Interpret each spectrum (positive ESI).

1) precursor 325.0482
130.0651  35; 176.0164  81 "C9H6NOS+"; 204.0114  999 "C10H6NO2S+"; 205.0149  68; 222.0220  452 "C10H8NO3S+";
223.0250  35; 268.0274  288 "C11H10NO5S+ loss of C2H3NO"; 279.0434  218 "C12H11N2O4S+ loss of CH2O2"; 325.0488  341 "C13H13N2O6S+ (precursor)"
Assignment: Ion C13H13N2O6S+, likely [M+H]+ of C13H12N2O6S; structure open. Class: Carboxylic acids and derivatives. Estimated probability 0.96. Elutes at 172 s.

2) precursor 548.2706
117.0546  70 "C5H9O3+"; 127.0865  130 "C6H11N2O+"; 133.0859  43 "C6H13O3+"; 155.0815  125 "C7H11N2O2+"; 201.1232  64 "C9H17N2O3+";
213.0868  108 "C9H13N2O4+"; 234.1237  113 "C12H16N3O2+"; 249.1710  73 "C13H21N4O+"; 270.1084  999 "C11H16N3O5+"; 271.1120  67;
277.1659  181; 279.1703  37; 338.1703  40; 355.1976  385 "C16H27N4O5+"; 356.2015  45;
383.1923  119 "C17H27N4O6+"; 390.2498  46
Assignment: Ion C26H38N5O8+, likely [M+H]+ of C26H37N5O8; structure open. Class: Polypeptides. Estimated probability 0.99. Elutes at 189 s.

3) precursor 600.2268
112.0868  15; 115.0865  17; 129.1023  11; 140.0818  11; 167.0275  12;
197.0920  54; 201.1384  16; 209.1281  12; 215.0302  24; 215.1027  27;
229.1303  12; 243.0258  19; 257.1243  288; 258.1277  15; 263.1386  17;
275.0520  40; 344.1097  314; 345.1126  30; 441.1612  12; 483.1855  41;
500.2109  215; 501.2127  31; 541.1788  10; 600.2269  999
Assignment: Unknown. Elutes at 196 s.

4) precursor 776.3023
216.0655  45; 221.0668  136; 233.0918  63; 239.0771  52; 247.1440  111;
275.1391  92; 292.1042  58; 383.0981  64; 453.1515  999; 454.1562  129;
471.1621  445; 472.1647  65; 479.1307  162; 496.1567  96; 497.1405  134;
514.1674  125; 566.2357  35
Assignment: No annotation. Elutes at 203 s.

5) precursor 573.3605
101.0709  148 "C4H9N2O+"; 143.0815  126 "C6H11N2O2+"; 170.0923  72 "C7H12N3O2+"; 175.0713  31; 183.1240  56 "C8H15N4O+";
184.1081  38; 188.1028  999 "C7H14N3O3+"; 189.1063  43; 201.1344  99 "C8H17N4O2+"; 229.1546  41 "C11H21N2O3+";
239.1138  109 "C10H15N4O3+"; 253.1294  179; 258.2066  35; 268.1906  136 "C15H26NO3+"; 270.1557  79;
271.1400  65; 275.1348  49 "C10H19N4O5+"; 286.2012  68 "C15H28NO4+"; 288.1665  115 "C11H22N5O4+"; 299.1347  31;
355.2227  251 "C18H31N2O5+"; 356.2260  39; 437.2758  136 "C22H37N4O5+"; 473.2963  36; 537.3392  43 "C26H45N6O6+ loss of 2 H2O";
538.3202  37; 555.3499  279 "C26H47N6O7+ loss of H2O"; 556.3315  194; 557.3365  44; 573.3604  190 "C26H49N6O8+ (precursor)"
Assignment: Ion C26H49N6O8+, likely [M+H]+ of C26H48N6O8; structure open. Class: Polypeptides. Estimated probability 0.85. Elutes at 259 s.

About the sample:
Species: Pseudomonas sp. NP10-3
MS platform: Q Exactive
Extract: methanol-water (1:1)
Medium: R2A
Material: culture supernatant
Method: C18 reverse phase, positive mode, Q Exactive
Strain: Pseudomonas sp. NP10-3
Dataset: Populus trees 153 microbial isolates
MassIVE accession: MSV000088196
